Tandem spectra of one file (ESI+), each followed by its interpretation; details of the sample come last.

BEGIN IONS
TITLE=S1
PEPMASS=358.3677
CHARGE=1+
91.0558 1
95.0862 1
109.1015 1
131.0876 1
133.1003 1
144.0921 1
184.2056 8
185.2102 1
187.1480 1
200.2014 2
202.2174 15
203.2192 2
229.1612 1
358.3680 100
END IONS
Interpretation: Composition C22H48NO2+; not identified further. It comes off at 2.4 min.
Assigned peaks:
  95.0862 C7H11+
  184.2056 C12H26N+
  200.2014 C12H26NO+
  202.2174 C12H28NO+
  358.3680 C22H48NO2+ precursor
Structure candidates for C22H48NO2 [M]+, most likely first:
  C[N+](C)(CCCCCCCCCCO)CCCCCCCCCCO (in silico) 0.12
  CCCCCCCCC(O)C[N+](C)(C)CC(O)CCCCCCCC (in silico) 0.04
  not listed 0.84

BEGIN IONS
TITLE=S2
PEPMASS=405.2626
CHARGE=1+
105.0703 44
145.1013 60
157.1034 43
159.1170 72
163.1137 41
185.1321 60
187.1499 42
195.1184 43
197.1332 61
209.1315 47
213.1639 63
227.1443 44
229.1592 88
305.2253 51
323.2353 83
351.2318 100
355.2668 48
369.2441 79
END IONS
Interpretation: Likely formula C24H36O5 ([M+H]+, ion C24H37O5+). Class: Steroids and steroid derivatives. It comes off at 2.4 min.
Assigned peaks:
  105.0703 C8H9+
  145.1013 C11H13+
  159.1170 C12H15+
  185.1321 C14H17+
  187.1499 C14H19+
  195.1184 C15H15+
  197.1332 C15H17+
  209.1315 C16H17+
  213.1639 C16H21+
  227.1443 C16H19O+
  229.1592 C16H21O+
  305.2253 C23H29+
  323.2353 C23H31O+
  351.2318 C24H31O2+
  369.2441 C24H33O3+

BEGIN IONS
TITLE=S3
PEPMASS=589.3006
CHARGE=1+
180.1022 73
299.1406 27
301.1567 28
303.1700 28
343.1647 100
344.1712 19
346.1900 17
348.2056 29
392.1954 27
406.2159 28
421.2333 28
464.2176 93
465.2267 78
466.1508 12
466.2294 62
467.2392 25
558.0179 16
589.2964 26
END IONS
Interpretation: Likely formula C33H40N4O6 ([M+H]+, ion C33H41N4O6+). Class: Tetrapyrroles and derivatives. It comes off at 2.4 min.
Assigned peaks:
  180.1022 C10H14NO2+
  299.1406 C17H19N2O3+
  301.1567 C17H21N2O3+
  303.1700 C17H23N2O3+
  344.1712 C14H24N4O6+•
  421.2333 C22H33N2O6+
  464.2176 C26H30N3O5+
  465.2267 C28H33O6+
  466.2294 C30H30N2O3+•
  467.2392 C26H33N3O5+•
Structure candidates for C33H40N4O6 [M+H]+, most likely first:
  C=CC1=C(C)C(CC2=NC(=Cc3[nH]c(CC4NC(=O)C(C)=C4CC)c(C)c3CCC(=O)O)C(CCC(=O)O)=C2C)NC1=O 0.50
  not listed 0.50

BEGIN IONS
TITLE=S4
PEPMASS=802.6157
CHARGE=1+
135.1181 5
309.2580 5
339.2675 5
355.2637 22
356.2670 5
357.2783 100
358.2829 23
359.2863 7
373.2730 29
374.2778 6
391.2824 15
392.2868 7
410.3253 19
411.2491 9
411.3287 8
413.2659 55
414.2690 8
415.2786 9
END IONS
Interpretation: Composition C48H84NO8+; not identified further. This ion alone may not settle the call. It comes off at 3.1 min.
Assigned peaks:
  135.1181 C10H15+
  309.2580 C23H33+
  339.2675 C24H35O+
  355.2637 C24H35O2+
  357.2783 C24H37O2+
  373.2730 C24H37O3+
  391.2824 C24H39O4+
  410.3253 C24H44NO4+

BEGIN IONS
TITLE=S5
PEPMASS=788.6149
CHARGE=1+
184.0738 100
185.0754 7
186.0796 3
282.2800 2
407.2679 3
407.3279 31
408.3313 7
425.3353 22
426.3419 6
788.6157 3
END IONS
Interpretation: Lipid: PC 36:1 (C44H86NO8P, [M+H]+). Only the total of carbons and double bonds is known. It comes off at 4.4 min.
Assigned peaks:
  184.0738 C5H15NO4P+
  407.3279 C22H48O4P+
  788.6157 C44H87NO8P+ precursor

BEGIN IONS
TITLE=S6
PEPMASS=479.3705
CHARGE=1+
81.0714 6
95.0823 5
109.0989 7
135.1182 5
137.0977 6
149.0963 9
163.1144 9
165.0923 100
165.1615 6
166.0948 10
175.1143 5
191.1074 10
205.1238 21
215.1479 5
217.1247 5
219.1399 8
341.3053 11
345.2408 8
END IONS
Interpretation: Likely formula C29H50O5 ([M+H]+, ion C29H51O5+). Class: Prenol lipids. It comes off at 4.6 min.
Assigned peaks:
  135.1182 C10H15+
  149.0963 C10H13O+
  165.0923 C10H13O2+
  191.1074 C12H15O2+
  205.1238 C13H17O2+
  219.1399 C14H19O2+
  341.3053 C21H41O3+
Structure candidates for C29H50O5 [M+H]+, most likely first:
  Cc1c(C)c2c(c(C)c1O)CCC(C)(CCCC(C)CCCC(C)(O)CCC(O)C(C)(C)O)O2 0.45
  Cc1c(C)c2c(c(C)c1O)CCC(C)(CCCC(CO)CCCC(CO)CCCC(C)CO)O2 0.09
  CCC(O)C(O)CCC(C)(O)CCCC(C)CCCC1(C)CCc2c(C)c(O)c(C)c(C)c2O1 0.07
  not listed 0.39

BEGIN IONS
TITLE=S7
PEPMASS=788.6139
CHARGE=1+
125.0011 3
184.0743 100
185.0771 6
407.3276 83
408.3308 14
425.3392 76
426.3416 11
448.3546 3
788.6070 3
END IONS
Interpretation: Level 3: PC 36:1 | C44H86NO8P | [M+H]+. Sum composition; the individual chains are not resolved. It comes off at 4.9 min.
Assigned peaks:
  184.0743 C5H15NO4P+
  407.3276 C22H48O4P+
  425.3392 C22H50O5P+

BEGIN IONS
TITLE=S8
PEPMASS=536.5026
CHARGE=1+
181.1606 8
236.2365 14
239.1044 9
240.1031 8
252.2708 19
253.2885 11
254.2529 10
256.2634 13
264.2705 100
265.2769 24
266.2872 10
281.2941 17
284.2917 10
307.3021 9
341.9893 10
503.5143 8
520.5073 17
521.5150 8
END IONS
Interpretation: Level 3: Cer 18:1;O2/16:1 | C34H65NO3 | [M+H]+. Double-bond positions are not determined. It comes off at 6.8 min.
Assigned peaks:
  236.2365 C16H30N+
  252.2708 C17H34N+
  253.2885 C18H37+
  256.2634 C16H34NO+
  264.2705 C18H34N+
  307.3021 C21H39O+

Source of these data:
Source: Mus musculus
MS platform: impact
Sample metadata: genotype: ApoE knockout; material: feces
Project: ApoE-Knockout Mice Hypoxia Antibiotics
Tags: Fecal, Mouse, Hypoxia
Repository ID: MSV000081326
